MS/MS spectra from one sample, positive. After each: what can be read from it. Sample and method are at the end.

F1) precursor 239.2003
strong (>30%): 81.0704 [C6H9+] 95.0859 [C7H11+] 105.0702 [C8H9+] 107.0859 [C8H11+] 109.1015 [C8H13+] 119.0857 [C9H11+] 135.1167 [C10H15+] 147.1167 203.1792 [C15H23+ loss of 2 H2O]
medium (5-30%): 69.0705 [C5H9+] 71.0495 [C4H7O+] 93.0701 [C7H9+] 121.1013 [C9H13+] 123.1167 [C9H15+] 133.1011 161.1324 [C12H17+ loss of C3H10O2] 163.1478 [C12H19+ loss of C3H8O2] 175.1477 [C13H19+ loss of C2H8O2]
ID: C15H27O2+; most likely C15H26O2 as [M+H]+. No structure assigned. Likely class: Prenol lipids. (p = 0.96). Observed at 3.4 min.

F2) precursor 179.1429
strong (>30%): 179.1428 [C12H19O+ (precursor)]
medium (5-30%): 81.0704 [C6H9+ loss of C6H10O] 95.0858 [C7H11+ loss of C5H8O] 97.0651 [C6H9O+ loss of C6H10] 105.0701 [C8H9+ loss of C4H10O] 111.0806 [C7H11O+ loss of C5H8] 119.0856 [C9H11+ loss of C3H8O] 121.1011 [C9H13+ loss of C3H6O] 123.0805 [C8H11O+ loss of C4H8] 135.1167 [C10H15+ loss of C2H4O] 161.1322 [C12H17+ loss of H2O]
weak (<5%): 67.0549 [C5H7+] 83.0496 [C5H7O+ loss of C7H12] 93.0702 [C7H9+ loss of C5H10O] 107.0859 [C8H11+ loss of C4H8O] 109.1014 [C8H13+ loss of C4H6O] 133.1011 [C10H13+ loss of C2H6O] 137.0958 [C9H13O+ loss of C3H6]
ID: Level 3: related to the [M+H-2H2O]+ ion of 10-Hydroxydecanoic acid, O=C(O)CCCCCCCCCO, with +C2H2 (+26.0157 Da). Ion formula C12H19O+. Likely change: C2H2 more (two carbons and a double bond). The link is tentative. Observed at 3.4 min.

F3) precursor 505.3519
strong (>30%): 105.0701 [C8H9+] 147.0801 [C10H11O+] 173.1325 [C13H17+] 217.1587 [C15H21O+] 235.1690 [C15H23O2+]
medium (5-30%): 119.0860 [C9H11+] 133.1018 [C10H13+] 147.1156 175.1479 [C13H19+] 193.0333 217.1368 221.8944
weak (<5%): 65.0807 307.3475 309.2647
ID: Composition C30H49O6+; not identified further. (p = 0.99). Observed at 3.3 min.

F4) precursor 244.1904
strong (>30%): 180.1745 [C12H22N+ loss of CH2O2 + H2O] 226.1799 [C13H24NO2+ loss of H2O]
medium (5-30%): 55.0549 [C4H7+] 57.0705 [C4H9+] 67.0547 [C5H7+] 69.0705 [C5H9+] 81.0704 [C6H9+] 83.0860 [C6H11+] 93.0703 [C7H9+] 95.0859 [C7H11+] 97.1015 [C7H13+] 107.0857 [C8H11+] 121.1015 [C9H13+] 163.1479 [C12H19+ loss of CH7NO3] 173.1324 [C13H17+ loss of H9NO3] 181.1586 [C12H21O+ loss of CH5NO2] 198.1854 [C12H24NO+ loss of CH2O2] 227.2558
ID: C13H26NO3+; most likely C13H25NO3 as [M+H]+. No structure assigned. (p = 0.97). Observed at 3.7 min.
Possible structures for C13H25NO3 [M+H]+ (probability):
  13-amino-13-oxotridecanoic acid, NC(=O)CCCCCCCCCCCC(=O)O (in silico): 21%
  something else: 79%

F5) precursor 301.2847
strong (>30%): 58.0658 [C3H8N+] 102.0553 [C4H8NO2+] 212.2368 [C14H30N+ loss of C3H7NO2] 284.2579 [C17H34NO2+ loss of NH3] 286.0469 301.2859 [C17H37N2O2+ (precursor)]
medium (5-30%): 57.0705 [C4H9+] 70.0655 [C4H8N+] 104.0705 [C4H10NO2+] 116.0705 [C5H10NO2+] 198.2214 [C13H28N+] 203.0696 243.1015 244.2276 [C14H30NO2+ loss of C3H7N] 256.2265 [C15H30NO2+ loss of C2H7N] 259.1324
weak (<5%): 217.0863 284.2216
ID: Composition C17H37N2O2+; not identified further. (p = 0.97). Observed at 3.4 min.

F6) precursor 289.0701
strong (>30%): 151.0389 [C8H7O3+]
medium (5-30%): 137.0233 [C7H5O3+] 205.0495 [C11H9O4+ loss of C4H4O2] 271.0603 [C15H11O5+ loss of H2O] 271.0964
weak (<5%): 57.0706 71.0861 85.1016 121.0281 141.0548 167.0339 223.0604 223.2115
ID: C15H13O6+; most likely C15H12O6 as [M+H]+. No structure assigned. (p = 0.92). Observed at 3.3 min.

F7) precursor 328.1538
strong (>30%): 105.0337 [C7H5O+] 254.1172 [C16H16NO2+ loss of C3H6O2]
medium (5-30%): 240.0779 255.1012 [C16H15O3+ loss of C3H7NO]
weak (<5%): 53.0393 95.0494 167.0856 195.0804 239.0939 272.1286 310.1444
ID: C19H22NO4+; most likely C19H21NO4 as [M+H]+. No structure assigned. (p = 0.88). Observed at 3.4 min.

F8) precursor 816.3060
strong (>30%): 88.0761 [C4H10NO+] 95.0494 [C6H7O+] 113.0598 [C6H9O2+] 132.1018 [C6H14NO2+] 158.1174 [C8H16NO2+] 334.0829 349.1064 [C21H17O5+] 393.0964 [C22H17O7+]
medium (5-30%): 58.0657 [C3H8N+] 67.0547 [C5H7+] 69.0342 [C4H5O+] 84.0812 [C5H10N+] 100.0760 [C5H10NO+] 101.0235 [C4H5O3+] 114.0917 [C6H12NO+] 176.1280 [C8H18NO3+] 361.0697 586.2228
ID: C40H50NO17+; most likely C40H49NO17 as [M+H]+. No structure assigned. Likely class: Anthracyclines. (p = 0.94). Observed at 3.6 min.

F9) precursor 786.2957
strong (>30%): 69.0341 [C4H5O+] 88.0761 [C4H10NO+] 113.0599 [C6H9O2+] 132.1019 [C6H14NO2+] 158.1174 [C8H16NO2+] 361.0703 [C21H13O6+] 389.0651 [C22H13O7+]
medium (5-30%): 58.0657 [C3H8N+] 67.0548 [C5H7+] 71.0496 [C4H7O+] 84.0811 [C5H10N+] 95.0494 [C6H7O+] 100.0759 [C5H10NO+] 114.0913 [C6H12NO+] 176.1284 [C8H18NO3+] 337.0683 347.0546 [C20H11O6+] 389.1221
ID: C39H48NO16+; most likely C39H47NO16 as [M+H]+. No structure assigned. Likely class: Anthracyclines. (p = 0.97). Observed at 3.6 min.

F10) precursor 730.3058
strong (>30%): 113.0599 [C6H9O2+] 132.1019 [C6H14NO2+] 333.0386 365.0649 [C20H13O7+]
medium (5-30%): 67.0548 [C5H7+] 69.0340 [C4H5O+] 71.0497 [C4H7O+] 85.0652 [C5H9O+] 88.0761 [C4H10NO+] 95.0495 [C6H7O+] 100.0760 [C5H10NO+] 158.1175 [C8H16NO2+] 176.1279 [C8H18NO3+] 321.0754 [C19H13O5+] 348.0986 [C21H16O5+•] 363.1217 407.1117 600.2418
ID: C37H48NO14+; most likely C37H47NO14 as [M+H]+. No structure assigned. (p = 0.99). Observed at 3.7 min.

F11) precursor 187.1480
strong (>30%): 131.0854 [C10H11+ loss of C4H8] 145.1011 [C11H13+ loss of C3H6] 159.1167 [C12H15+ loss of C2H4] 187.1479 [C14H19+ (precursor)]
medium (5-30%): 55.9350 79.0548 [C6H7+] 81.0702 [C6H9+] 88.0220 91.0547 [C7H7+ loss of C7H12] 93.0702 [C7H9+ loss of C7H10] 95.0858 [C7H11+ loss of C7H8] 105.0701 [C8H9+ loss of C6H10] 107.0858 [C8H11+ loss of C6H8] 117.0699 [C9H9+ loss of C5H10] 119.0856 [C9H11+ loss of C5H8] 123.9454 181.9511
weak (<5%): 69.0704 [C5H9+]
ID: Composition C14H19+; not identified further. (p = 0.99). Observed at 3.4 min.

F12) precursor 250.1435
strong (>30%): 120.0809 [C8H10N+] 166.0861 [C9H12NO2+ loss of C5H8O]
medium (5-30%): 57.0705 [C4H9+] 85.0652 [C5H9O+]
weak (<5%): 84.0448 131.0490 136.0756 149.0593 229.0008
ID: Composition C14H20NO3+; not identified further. Likely class: Carboxylic acids and derivatives. (p = 1.00). Observed at 3.3 min.

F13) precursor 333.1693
strong (>30%): 173.0596 [C11H9O2+] 201.0545 [C12H9O3+] 315.1587 [C19H23O4+ loss of H2O]
medium (5-30%): 57.0705 [C4H9+] 71.0860 [C5H11+] 89.0599 199.0740 217.0860 [C13H13O3+] 225.0914 243.1012 [C15H15O3+ loss of C4H10O2] 273.1119 [C16H17O4+ loss of C3H8O] 289.1429 [C17H21O4+ loss of C2H4O]
weak (<5%): 55.0549 69.0341 73.0654 85.1014 151.0391 187.0391
ID: Composition C19H25O5+; not identified further. (p = 0.98). Observed at 3.3 min.

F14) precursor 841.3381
strong (>30%): 88.0760 [C4H10NO+] 98.0603 [C5H8NO+] 126.0549 [C6H8NO2+] 132.1018 [C6H14NO2+] 158.1174 [C8H16NO2+] 334.0828 349.1062 393.0960
medium (5-30%): 70.0657 [C4H8N+] 81.0339 [C5H5O+] 84.0812 [C5H10N+] 95.0494 [C6H7O+] 100.0759 [C5H10NO+] 114.0914 [C6H12NO+] 176.1279 [C8H18NO3+] 320.0673 361.0698 586.2276 [C30H36NO11+]
ID: C42H53N2O16+; most likely C42H52N2O16 as [M+H]+. No structure assigned. Likely class: Anthracyclines. (p = 0.99). Observed at 3.7 min.
Possible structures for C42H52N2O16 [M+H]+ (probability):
  CCC1(O)CC(OC2CC(N(C)C)C(OC3CC(O)C(OC4OC(C)C(=O)C=C4N)C(C)O3)C(C)O2)c2c(cc3c(c2O)C(=O)c2c(O)ccc(O)c2C3=O)C1C(=O)OC: 44%
  11-Hydroxy-aclacinomycin X, CCC1(O)CC(OC2CC(N(C)C)C(OC3CC(O)C(OC4OC(C)C(=O)C=C4N)C(C)O3)C(C)O2)c2c(O)c3c(c(O)c2C1C(=O)OC)C(=O)c1cccc(O)c1C3=O: 11%
  something else: 45%

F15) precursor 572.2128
strong (>30%): 100.0759 [C5H10NO+] 144.1017 [C7H14NO2+] 334.0831 [C20H14O5+•] 349.1067 [C21H17O5+]
medium (5-30%): 74.0606 [C3H8NO+] 86.0605 [C4H8NO+] 118.0864 [C5H12NO2+] 132.1020 [C6H14NO2+] 162.1122 [C7H16NO3+] 320.0675 [C19H12O5+•] 321.0747 335.0902 361.0698 393.0967 [C22H17O7+]
weak (<5%): 58.0658 [C3H8N+] 72.0814 [C4H10N+] 317.0830 321.1139
ID: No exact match. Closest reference: Pyrromycin, CCC1(O)CC(OC2CC(N(C)C)C(O)C(C)O2)c2c(cc3c(c2O)C(=O)c2c(O)ccc(O)c2C3=O)C1C(=O)OC ([M+H]+ 586.2283), shifted by -14.0157 (-CH2). So [M+H]+ of C29H33NO11. The formula is firmer than the structure. Observed at 3.4 min.

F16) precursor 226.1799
strong (>30%): 69.0704 [C5H9+] 81.0704 [C6H9+] 83.0860 [C6H11+] 95.0859 [C7H11+] 97.1015 [C7H13+] 107.0858 [C8H11+] 121.1012 [C9H13+] 163.1480 [C12H19+ loss of CH5NO2] 180.1745 [C12H22N+ loss of CH2O2] 226.1799 [C13H24NO2+ (precursor)]
medium (5-30%): 55.0549 [C4H7+] 57.0705 [C4H9+] 67.0548 [C5H7+] 93.0703 [C7H9+] 97.0650 [C6H9O+] 111.0806 [C7H11O+] 173.1324 181.1584 [C12H21O+ loss of CH3NO]
ID: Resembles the [M+H-H2O]+ spectrum of FA 13:1;O2 (m/z 227.1642); the precursor differs by +HN -O. That gives C13H24NO2+. Reads as O replaced by NH (such as acid to amide). Treat the relationship as a lead only. Observed at 3.7 min.

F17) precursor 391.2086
strong (>30%): 122.0704 206.1277 261.1458 [C14H22NaO3+]
medium (5-30%): 74.0966 107.0471 [C5H8NaO+] 147.0779 [C8H12NaO+] 154.0600 181.0494 [C9H9O4+] 191.0670 205.1181 220.8120 237.0749 241.9386 275.1245 315.1927 [C18H28NaO3+ loss of C2H4O3] 359.1813 363.0768 391.2079 [C20H32NaO6+ (precursor)]
ID: Composition C20H32NaO6+; not identified further. Another ion of the same compound would help confirm this. (p = 0.91). Observed at 3.3 min.

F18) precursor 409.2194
strong (>30%): 377.1931 [C19H30NaO6+ loss of CH4O]
medium (5-30%): 125.0209 [C4H6NaO3+] 165.0527 [C7H10NaO3+] 165.0892 [C8H14NaO2+] 207.0994 [C10H16NaO3+] 293.1353 [C14H22NaO5+] 409.2182 [C20H34NaO7+ (precursor)]
weak (<5%): 84.8836 121.0428 137.0575 171.8695 249.1112 249.1457 273.7930 284.0911 303.3494 374.4410
ID: C20H34NaO7+; most likely C20H34O7 as [M+Na]+. No structure assigned. (p = 0.94). Observed at 3.3 min.

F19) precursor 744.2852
strong (>30%): 69.0340 [C4H5O+] 88.0761 [C4H10NO+] 95.0495 [C6H7O+] 113.0599 [C6H9O2+] 132.1020 [C6H14NO2+] 158.1176 [C8H16NO2+] 320.0684 [C19H12O5+•] 334.0830 [C20H14O5+•] 335.0909 [C20H15O5+] 349.1064 393.0966 [C22H17O7+]
medium (5-30%): 67.0547 [C5H7+] 100.0760 [C5H10NO+] 114.0913 [C6H12NO+] 176.1278 [C8H18NO3+] 361.0696 379.0799 389.0644
ID: Composition C37H46NO15+; not identified further. (p = 0.98). Observed at 3.7 min.

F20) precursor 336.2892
strong (>30%): 58.0658 [C3H8N+] 91.0546 [C7H7+] 134.0963 [C9H12N+] 135.1042 [C9H13N+•] 170.1901 [C11H24N+] 276.2318 [C18H30NO+ loss of C3H8O] 290.2474 [C19H32NO+ loss of C2H6O]
medium (5-30%): 156.1745 [C10H22N+] 184.1696 [C11H22NO+] 184.2059 [C12H26N+] 198.1850 [C12H24NO+] 204.1740 [C14H22N+] 218.1900 [C15H24N+] 232.2062 [C16H26N+] 304.2631 [C20H34NO+ loss of CH4O] 318.2776 336.2894 [C21H38NO2+ (precursor)]
weak (<5%): 321.0706
ID: Composition C21H38NO2+; not identified further. (p = 1.00). Observed at 3.6 min.

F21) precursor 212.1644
strong (>30%): 58.0658 [C3H8N+] 69.0704 [C5H9+] 81.0703 [C6H9+] 83.0860 [C6H11+] 149.1324 [C11H17+ loss of CH5NO2] 166.1589 [C11H20N+ loss of CH2O2] 212.1646 [C12H22NO2+ (precursor)]
medium (5-30%): 55.0549 [C4H7+] 57.0705 [C4H9+] 67.0548 [C5H7+] 93.0702 [C7H9+] 95.0858 [C7H11+] 97.0651 [C6H9O+] 100.0760 [C5H10NO+] 107.0858 [C8H11+] 111.0806 [C7H11O+] 121.1013 [C9H13+ loss of C3H9NO2] 167.1429 [C11H19O+ loss of CH3NO]
ID: Composition C12H22NO2+; not identified further. (p = 1.00). Observed at 3.3 min.
Possible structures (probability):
  azacyclotridecane-2,13-dione, O=C1CCCCCCCCCCC(=O)N1 as [M+H]+: 16%
  12-amino-12-oxododecanoic acid, NC(=O)CCCCCCCCCCC(=O)O as [M+H-H2O]+ (in silico): 9%
  something else: 75%

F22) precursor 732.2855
strong (>30%): 192.1229 [C8H18NO4+] 334.0831 [C20H14O5+•] 349.1069 [C21H17O5+] 393.0965 [C22H17O7+] 602.2239 [C30H36NO12+]
medium (5-30%): 62.0606 [C2H8NO+] 69.0341 [C4H5O+] 88.0762 [C4H10NO+] 100.0761 [C5H10NO+] 113.0599 [C6H9O2+] 132.1020 [C6H14NO2+] 158.1173 [C8H16NO2+] 174.1129 [C8H16NO3+] 320.0668 350.0778 355.0807 [C19H15O7+] 361.0707 [C21H13O6+]
weak (<5%): 95.0495 [C6H7O+]
ID: C36H46NO15+; most likely C36H45NO15 as [M+H]+. No structure assigned. (p = 0.98). Observed at 3.5 min.

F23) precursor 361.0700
strong (>30%): 361.0703 [C21H13O6+ (precursor)]
medium (5-30%): 261.0906 [C18H13O2+ loss of C3O4] 287.0702 [C19H11O3+ loss of C2H2O3] 289.0854 [C19H13O3+ loss of C2O3] 305.0804 [C19H13O4+ loss of C2O2] 315.0647 [C20H11O4+ loss of CH2O2] 317.0804 [C20H13O4+ loss of CO2] 319.0603 [C19H11O5+ loss of C2H2O] 333.0753 [C20H13O5+ loss of CO] 343.0600 [C21H11O5+ loss of H2O]
weak (<5%): 231.0804 [C17H11O+] 233.0953 259.0744 277.0852 [C18H13O3+ loss of C3O3] 321.0753 346.0462 349.0691 351.0862
ID: Composition C21H13O6+; not identified further. Possibly formed in the source. (p = 0.98). Observed at 3.7 min.

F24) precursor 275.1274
strong (>30%): 215.1067 [C14H15O2+ loss of C2H4O2] 217.0858 [C13H13O3+ loss of C3H6O] 257.1169 [C16H17O3+ loss of H2O] 275.1281 [C16H19O4+ (precursor)]
medium (5-30%): 177.0912 [C11H13O2+ loss of C5H6O2] 213.0908 [C14H13O2+ loss of C2H6O2] 214.0983 [C14H14O2+•]
weak (<5%): 57.0342 [C3H5O+] 81.0704 [C6H9+] 93.0700 95.0494 [C6H7O+] 105.0703 [C8H9+] 107.0859 [C8H11+] 119.0860 [C9H11+] 133.1014 [C10H13+] 203.0701 [C12H11O3+ loss of C4H8O] 204.0788 205.0863 [C12H13O3+ loss of C4H6O]
ID: Composition C16H19O4+; not identified further. (p = 0.99). Observed at 3.6 min.

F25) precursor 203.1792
strong (>30%): 95.0859 [C7H11+] 105.0702 [C8H9+ loss of C7H14] 119.0857 [C9H11+ loss of C6H12] 147.1167 [C11H15+ loss of C4H8] 203.1793 [C15H23+ (precursor)]
medium (5-30%): 67.0549 [C5H7+] 69.0704 [C5H9+] 81.0704 [C6H9+] 91.0547 [C7H7+] 93.0703 [C7H9+] 107.0858 [C8H11+ loss of C7H12] 109.1015 [C8H13+ loss of C7H10] 121.1013 [C9H13+ loss of C6H10] 123.1170 [C9H15+ loss of C6H8] 131.0491 133.1012 [C10H13+ loss of C5H10] 161.1324 [C12H17+ loss of C3H6] 175.1479 [C13H19+ loss of C2H4]
ID: Composition C15H23+; not identified further. (p = 1.00). Observed at 3.4 min.

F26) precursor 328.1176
strong (>30%): 269.0804 [C16H13O4+ loss of C2H5NO]
medium (5-30%): 254.0572 [C15H10O4+•] 268.0966 [C16H14NO3+ loss of C2H4O2]
weak (<5%): 74.0967 253.0735 328.1160 [C18H18NO5+ (precursor)]
ID: Composition C18H18NO5+; not identified further. (p = 0.99). Observed at 3.3 min.

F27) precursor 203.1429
strong (>30%): 95.0858 [C7H11+] 105.0701 [C8H9+ loss of C6H10O] 119.0857 [C9H11+ loss of C5H8O] 133.1012 [C10H13+ loss of C4H6O] 147.1168 [C11H15+ loss of C3H4O] 175.1481 [C13H19+ loss of CO] 203.1433 [C14H19O+ (precursor)]
medium (5-30%): 67.0548 [C5H7+] 69.0705 [C5H9+] 81.0703 [C6H9+] 91.0547 [C7H7+] 93.0704 [C7H9+] 107.0858 [C8H11+ loss of C6H8O] 109.1014 [C8H13+ loss of C6H6O] 121.1014 [C9H13+ loss of C5H6O] 131.0856 [C10H11+ loss of C4H8O] 161.1323 [C12H17+ loss of C2H2O] 185.1319 [C14H17+ loss of H2O]
ID: Composition C14H19O+; not identified further. (p = 1.00). Observed at 3.5 min.

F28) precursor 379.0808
strong (>30%): 320.0674 [C19H12O5+•]
medium (5-30%): 335.0909 [C20H15O5+ loss of CO2] 347.0544 [C20H11O6+ loss of CH4O]
weak (<5%): 155.0854 185.0599 247.0750 261.0909 275.0703 279.1007 289.0855 291.0648 292.0729 303.0649 307.0957 317.0811 319.0598 [C19H11O5+ loss of C2H4O2] 379.0808 [C21H15O7+ (precursor)]
ID: Composition C21H15O7+; not identified further. Possibly formed in the source. (p = 0.99). Observed at 3.5 min.

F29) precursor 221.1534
strong (>30%): 221.1534 [C14H21O2+ (precursor)]
medium (5-30%): 73.0474 91.0581 95.0859 [C7H11+] 105.0701 [C8H9+] 107.0859 [C8H11+] 109.1013 [C8H13+] 119.0856 [C9H11+] 121.1012 [C9H13+] 131.0855 [C10H11+ loss of C4H10O2] 133.1012 [C10H13+ loss of C4H8O2] 147.1168 [C11H15+ loss of C3H6O2] 161.1324 [C12H17+ loss of C2H4O2] 175.1120 [C12H15O+ loss of C2H6O] 175.1481 [C13H19+ loss of CH2O2] 185.1324 203.1431 [C14H19O+ loss of H2O] 203.1776
ID: Level 3: related to the [M+H-2H2O]+ ion of 5-hydroxyculmorin, CC1(C)C(O)CCC2(C)C3C(O)CC2(C)C(O)C31, with +O -CH2 (+1.9793 Da). Ion formula C14H21O2+. Treat the relationship as a lead only. Observed at 3.5 min.

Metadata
Source: Streptomyces sp.
Acquired on: Q Exactive HF
Study: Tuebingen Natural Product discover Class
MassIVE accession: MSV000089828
